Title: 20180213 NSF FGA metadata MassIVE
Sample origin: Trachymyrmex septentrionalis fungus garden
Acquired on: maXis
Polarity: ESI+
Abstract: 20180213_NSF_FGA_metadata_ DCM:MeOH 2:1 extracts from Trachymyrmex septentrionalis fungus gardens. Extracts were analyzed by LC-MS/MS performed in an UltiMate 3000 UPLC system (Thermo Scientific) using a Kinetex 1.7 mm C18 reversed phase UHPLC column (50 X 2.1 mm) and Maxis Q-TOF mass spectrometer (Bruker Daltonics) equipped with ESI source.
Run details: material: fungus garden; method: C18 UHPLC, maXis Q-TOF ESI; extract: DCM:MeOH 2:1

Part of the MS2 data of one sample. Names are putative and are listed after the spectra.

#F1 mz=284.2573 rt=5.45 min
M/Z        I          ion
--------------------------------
95.082     27
107.081    8
109.097    9
123.118    10         C9H15+ (loss of C8H19NO2)
126.127    7          C8H16N+ (loss of C9H18O2)
128.147    9
170.857    11
175.096    8
181.120    12
190.162    8
203.084    8
213.054    7
213.076    7
221.262    12
237.901    9
238.254    100        C16H32N+ (loss of CH2O2)
239.256    22
240.261    9
#F2 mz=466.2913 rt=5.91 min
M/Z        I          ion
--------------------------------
95.082     17
98.975     11
110.104    10
124.016    10         C2H7NO3P+
135.120    10
149.133    9          C11H17+
151.147    11         C11H19+
164.105    9
207.212    9          C15H27+
255.855    9
257.078    9          C8H18O7P+
271.124    9
294.279    22         C19H36NO+ (loss of C3H9O6P)
325.273    100        C20H37O3+ (loss of C2H8NO4P)
326.273    23
398.251    11
407.366    8
445.071    9
#F3 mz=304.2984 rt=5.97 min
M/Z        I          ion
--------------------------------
204.837    3
212.236    100        C14H30N+ (loss of C7H8)
213.248    5
304.298    52         precursor
#F4 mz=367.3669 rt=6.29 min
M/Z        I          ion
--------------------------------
95.087     7
97.101     5          C7H13+
103.122    15         C5H15N2+
107.081    3
109.098    5
121.100    5          C9H13+
123.117    2
135.118    6          C10H15+
167.143    3
168.138    3
247.238    3
265.251    8          C18H33O+ (loss of C5H14N2)
266.252    3
350.341    74         C23H44NO+ (loss of NH3)
351.346    12
365.133    15
367.367    100        precursor
#F5 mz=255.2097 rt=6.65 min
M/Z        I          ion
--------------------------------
128.059    7
129.075    10
131.084    81         C10H11+ (loss of C9H16)
132.087    3
141.069    4
143.085    37         C11H11+ (loss of C8H16)
157.101    3
167.009    3
171.114    5
173.131    100        C13H17+ (loss of C6H10)
174.135    24
185.132    65         C14H17+ (loss of C5H10)
186.136    15
187.137    3
#F6 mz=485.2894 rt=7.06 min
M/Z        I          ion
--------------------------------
100.075    14
105.070    35         C8H9+
107.045    11
111.079    17         C7H11O+
133.101    100        C10H13+
134.103    21
143.110    9
149.093    40
150.096    15
153.093    10
170.102    13
171.113    10
187.096    10         C9H15O4+
216.122    9
235.111    9          C17H15O+
310.207    11
362.223    8
390.999    12
#F7 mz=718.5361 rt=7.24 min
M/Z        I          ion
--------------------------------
111.076    12
149.133    11         C11H17+
195.002    31
197.132    11         C15H17+
205.122    13         C13H17O2+
228.176    18         C16H22N+
231.210    11         C17H27+
239.240    14
243.119    15
282.297    16
296.204    12
305.175    14         C18H25O4+
328.147    15
559.281    13
577.523    100        C37H69O4+ (loss of C2H8NO4P)
578.552    14         C37H72NO3+ (loss of C2H5O5P)
597.282    12
622.040    11
#F8 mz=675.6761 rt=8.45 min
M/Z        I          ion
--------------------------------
97.099     10
100.073    7
111.114    7
114.091    7          C6H12NO+
123.116    5          C9H15+
135.113    9          C5H15N2O2+
149.130    9
163.145    10
170.152    6
212.199    6          C13H26NO+
240.229    7
268.264    6          C17H34NO+
282.279    6          C18H36NO+
303.303    28         C22H39+
321.315    31         C22H41O+
322.322    7
338.342    100        C22H44NO+
339.347    19
#F9 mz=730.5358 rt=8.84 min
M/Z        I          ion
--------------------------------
107.078    11
163.144    13
164.006    15
197.078    26
198.090    14
265.248    11
284.293    9          C18H38NO+
294.277    15         C19H36NO+
325.269    10
366.369    73
367.374    41
381.291    16
587.491    12
589.516    100        C38H69O4+ (loss of C2H8NO4P)
590.529    41
591.543    17
727.460    10
727.953    11
#F10 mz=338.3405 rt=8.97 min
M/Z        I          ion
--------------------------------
107.090    10
116.108    9          C6H14NO+
121.101    10         C9H13+
135.120    16
139.108    8
142.156    11
156.133    7
163.144    9
218.019    8
224.121    10
237.219    11         C16H29O+ (loss of C6H15N)
256.263    100        C16H34NO+ (loss of C6H10)
257.263    15
269.146    8
281.134    9
282.282    13
295.197    12
321.342    7
#F11 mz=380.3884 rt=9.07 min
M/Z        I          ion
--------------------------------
102.091    14         C5H12NO+
116.108    11
166.966    6
167.990    5
175.160    4
186.184    6          C11H24NO+ (loss of C14H26)
199.962    7
201.158    12
245.222    6
256.231    8
256.262    27         C16H34NO+ (loss of C9H16)
298.309    100        C19H40NO+ (loss of C6H10)
299.315    55
299.359    7
339.337    4
378.174    5
380.384    21         precursor
#F12 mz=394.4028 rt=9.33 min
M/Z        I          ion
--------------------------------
130.155    6
156.136    5
212.199    6          C13H26NO+ (loss of C13H26)
312.325    100        C20H42NO+ (loss of C6H10)
313.327    18
394.401    68         precursor
#F13 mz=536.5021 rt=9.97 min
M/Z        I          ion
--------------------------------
226.251    38         C15H32N+
227.254    7
252.267    100        C17H34N+
253.268    18
272.255    8
298.273    29         C18H36NO2+
299.280    5
318.795    3

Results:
F1 (284.2573): The ion is C17H34NO2+.
F2 (466.2913): lysophosphatidylethanolamine; LPE 17:1; C22H44NO7P; [M+H]+.
F3 (304.2984): The ion is C21H38N+. Likely class: Benzene and substituted derivatives.
F4 (367.3669): The ion is C23H47N2O+.
F5 (255.2097): The ion is C19H27+.
Ranked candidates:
  18-Norabieta-8,11,13-trien-4-ol, CC(C)c1ccc2c(c1)CCC1C(C)(O)CCCC21C as [M+H-H2O]+ 0.31
  CC1=CCCC2(C)c3ccc(C(C)C)cc3CCC12 as [M+H]+ (in silico) 0.06
  CC1=CCC2(C)c3ccc(C(C)C)cc3CCC2C1 as [M+H]+ 0.04
  not listed 0.59
F6 (485.2894): CCCc1ccc(C2OC(C(O)CO)C3OC(c4ccc(CCC)cc4)OC(CCC)C3O2)cc1; C29H40O6, [M+H]+. No standard was run.
Ranked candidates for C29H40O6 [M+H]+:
  CCCc1ccc(C2OC(C(O)CO)C3OC(c4ccc(CCC)cc4)OC(CCC)C3O2)cc1 0.91
  not listed 0.09
F7 (718.5361): Lipid: PE 34:1 (C39H76NO8P, [M+H]+).
F8 (675.6761): The ion is C44H87N2O2+.
F9 (730.5358): Level 3: PE 35:2 | C40H76NO8P | [M+H]+.
F10 (338.3405): The ion is C22H44NO+.
F11 (380.3884): The ion is C25H50NO+.
F12 (394.4028): C26H52NO+; most likely C26H51NO as [M+H]+. No structure assigned. Likely class: Fatty Acyls.
Ranked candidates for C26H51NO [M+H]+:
  CCCCCCCCCCCCCCCCCCCC(=O)NC1CCCCC1 (in silico) 0.17
  not listed 0.83
F13 (536.5021): The ion is C34H66NO3+.
Ranked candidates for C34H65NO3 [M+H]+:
  2-(hexadecanoylamino)octadec-4-enoic acid, CCCCCCCCCCCCCC=CCC(NC(=O)CCCCCCCCCCCCCCC)C(=O)O 0.28
  N-[(1E,3E)-1,2-dihydroxyoctadeca-1,3-dienyl]hexadecanamide, CCCCCCCCCCCCCCC=CC(O)=C(O)NC(=O)CCCCCCCCCCCCCCC 0.04
  CCCCCCCCC=CCCCCCCCC(=O)NC(CCCCCCCCCCCCCC)C(=O)O (in silico) 0.03
  not listed 0.65
